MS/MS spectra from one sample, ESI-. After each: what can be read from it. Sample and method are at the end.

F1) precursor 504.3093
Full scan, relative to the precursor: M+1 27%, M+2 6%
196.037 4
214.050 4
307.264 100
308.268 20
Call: LPE 20:2, C25H48NO7P, [M-H]-; lysophosphatidylethanolamine by its class-specific fragments. RT = 476 s.
Assigned peaks: 307.264 C20H35O2-

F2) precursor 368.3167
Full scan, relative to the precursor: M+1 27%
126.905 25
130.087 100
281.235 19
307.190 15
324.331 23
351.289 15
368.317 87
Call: C22H42NO3-; most likely C22H43NO3 as [M-H]-. No structure assigned. RT = 468 s.
Assigned peaks: 130.087 C6H12NO2-; 368.317 C22H42NO3- (precursor)
Possible structures for C22H43NO3 [M-H]- (probability): Leu-C16:0, CCCCCCCCCCCCCCCC(=O)NC(CC(C)C)C(=O)O (21%); N-Palmitoyl isoleucine, CCCCCCCCCCCCCCCC(=O)NC(C(=O)O)C(C)CC (9%); 6-(hexadecanoylamino)hexanoic acid, CCCCCCCCCCCCCCCC(=O)NCCCCCC(=O)O (5%); other (65%)

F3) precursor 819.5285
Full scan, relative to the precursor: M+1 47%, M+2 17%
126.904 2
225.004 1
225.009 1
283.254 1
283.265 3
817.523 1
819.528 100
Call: SQDG 34:1, C43H80O12S, [M-H]-; sulfoquinovosyldiacylglycerol by its class-specific fragments. RT = 605 s.
Assigned peaks: 225.004 C9H5O7-; 283.265 C18H35O2-

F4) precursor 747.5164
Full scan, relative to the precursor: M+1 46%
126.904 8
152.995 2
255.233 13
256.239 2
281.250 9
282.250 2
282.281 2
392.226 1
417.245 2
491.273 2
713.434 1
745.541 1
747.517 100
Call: Fragments are those of a phosphatidylglycerol (or its isomer BMP). Mass fits PG 16:0_18:1, C40H77O10P, as [M-H]-. RT = 652 s.
Assigned peaks: 152.995 C3H6O5P-; 255.233 C16H31O2-; 281.250 C18H33O2-; 747.517 C40H76O10P- (precursor)

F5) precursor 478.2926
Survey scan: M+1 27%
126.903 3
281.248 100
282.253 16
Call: Lipid: LPE 18:1 (C23H46NO7P, [M-H]-). RT = 459 s.
Assigned peaks: 281.248 C18H33O2-

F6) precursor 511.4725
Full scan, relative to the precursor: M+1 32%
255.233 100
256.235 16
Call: Ion formula C32H63O4-; adduct and structure open. RT = 540 s.
Assigned peaks: 255.233 C16H31O2-

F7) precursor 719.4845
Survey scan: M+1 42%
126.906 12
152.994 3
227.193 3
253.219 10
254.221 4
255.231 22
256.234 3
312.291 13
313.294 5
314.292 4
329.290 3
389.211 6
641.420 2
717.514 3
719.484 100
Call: PG 16:0_16:1, C38H73O10P, [M-H]-; phosphatidylglycerol (or its isomer BMP) by its class-specific fragments. RT = 609 s.
Assigned peaks: 389.211 C19H34O6P-; 641.420 C35H62O8P- loss of C3H10O2; 719.484 C38H72O10P- (precursor)

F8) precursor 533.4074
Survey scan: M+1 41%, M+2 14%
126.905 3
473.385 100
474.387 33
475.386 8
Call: Unknown. RT = 620 s

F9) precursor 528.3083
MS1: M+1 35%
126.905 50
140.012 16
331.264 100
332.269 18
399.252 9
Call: LPE 22:4, C27H48NO7P, [M-H]-; lysophosphatidylethanolamine by its class-specific fragments. RT = 465 s.
Assigned peaks: 140.012 C2H7NO4P-; 331.264 C22H35O2-; 399.252 C18H40O7P-

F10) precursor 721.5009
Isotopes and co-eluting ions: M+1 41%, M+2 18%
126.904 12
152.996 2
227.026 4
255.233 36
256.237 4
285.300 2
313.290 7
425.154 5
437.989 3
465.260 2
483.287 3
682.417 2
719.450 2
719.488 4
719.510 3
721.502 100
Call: phosphatidylglycerol (or its isomer BMP); PG 16:0_16:0; C38H75O10P; [M-H]-. RT = 650 s.
Assigned peaks: 152.996 C3H6O5P-; 255.233 C16H31O2-; 313.290 C23H37-; 721.502 C38H74O10P- (precursor)

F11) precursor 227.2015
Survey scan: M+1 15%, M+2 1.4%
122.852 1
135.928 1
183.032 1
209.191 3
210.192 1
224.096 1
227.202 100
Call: Ion formula C14H27O2-; adduct and structure open. RT = 479 s.
Assigned peaks: 209.191 C14H25O- loss of H2O; 227.202 C14H27O2- (precursor)

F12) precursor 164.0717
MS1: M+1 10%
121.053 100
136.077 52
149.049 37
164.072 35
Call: C9H10NO2-; most likely C9H11NO2 as [M-H]-. No structure assigned. RT = 331 s.
Assigned peaks: 121.053 C7H7NO-•; 136.077 C8H10NO- loss of CO; 149.049 C8H7NO2-•; 164.072 C9H10NO2- (precursor)

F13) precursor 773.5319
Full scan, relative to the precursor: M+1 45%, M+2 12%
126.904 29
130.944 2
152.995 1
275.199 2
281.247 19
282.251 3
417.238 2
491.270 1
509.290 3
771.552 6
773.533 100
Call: Head-group and chain ions give phosphatidylglycerol (or its isomer BMP): PG 18:1_18:1, C42H79O10P, [M-H]-. Double-bond positions are not determined. RT = 654 s.
Assigned peaks: 152.995 C3H6O5P-; 509.290 C24H46O9P-; 773.533 C42H78O10P- (precursor)

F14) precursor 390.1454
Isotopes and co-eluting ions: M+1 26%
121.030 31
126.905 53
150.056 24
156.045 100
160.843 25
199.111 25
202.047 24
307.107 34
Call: No confident match or formula. RT = 333 s

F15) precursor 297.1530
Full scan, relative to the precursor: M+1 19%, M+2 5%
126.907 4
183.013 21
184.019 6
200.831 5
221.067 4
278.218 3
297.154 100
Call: C16H25O3S-; most likely C16H26O3S as [M-H]-. No structure assigned. RT = 404 s.
Assigned peaks: 183.013 C8H7O3S-; 184.019 C8H8O3S-•; 297.154 C16H25O3S- (precursor)
Possible structures for C16H26O3S [M-H]- (probability): 4-decan-2-ylbenzenesulfonic acid, CCCCCCCCC(C)c1ccc(S(=O)(=O)O)cc1 (23%); 4-decan-3-ylbenzenesulfonic acid, CCCCCCCC(CC)c1ccc(S(=O)(=O)O)cc1 (6%); C10-LAS, CCCCCCC(CCC)c1ccc(S(=O)(=O)O)cc1 (4%); 4-decan-5-ylbenzenesulfonic acid, CCCCCC(CCCC)c1ccc(S(=O)(=O)O)cc1 (4%); other (63%)

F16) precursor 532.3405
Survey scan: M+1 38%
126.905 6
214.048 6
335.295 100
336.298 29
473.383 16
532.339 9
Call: LPE 22:2, C27H52NO7P, [M-H]-; lysophosphatidylethanolamine by its class-specific fragments. RT = 508 s.
Assigned peaks: 214.048 C5H13NO6P-; 335.295 C22H39O2-; 532.339 C27H51NO7P- (precursor)

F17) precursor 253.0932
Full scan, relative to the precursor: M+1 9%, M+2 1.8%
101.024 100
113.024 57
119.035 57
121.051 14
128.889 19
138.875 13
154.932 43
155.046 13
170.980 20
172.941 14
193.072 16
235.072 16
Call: Ion formula C9H17O8-; adduct and structure open. RT = 34 s.
Assigned peaks: 101.024 C4H5O3-; 113.024 C5H5O3-; 119.035 C4H7O4-; 121.051 C4H9O4-; 193.072 C7H13O6- loss of C2H4O2

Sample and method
Species: Asparagopsis taxiformis
Acquired on: Bruker timsTOF
Material: gametophyte thalli
Sampling year: 2021
Time: Summer
Extract: crude extract
Run details: chromatography: Reversed phase; Phenomenex Kinetex C18 (50 x 2.1mm,1.7um); fractiontype: Crude
Study: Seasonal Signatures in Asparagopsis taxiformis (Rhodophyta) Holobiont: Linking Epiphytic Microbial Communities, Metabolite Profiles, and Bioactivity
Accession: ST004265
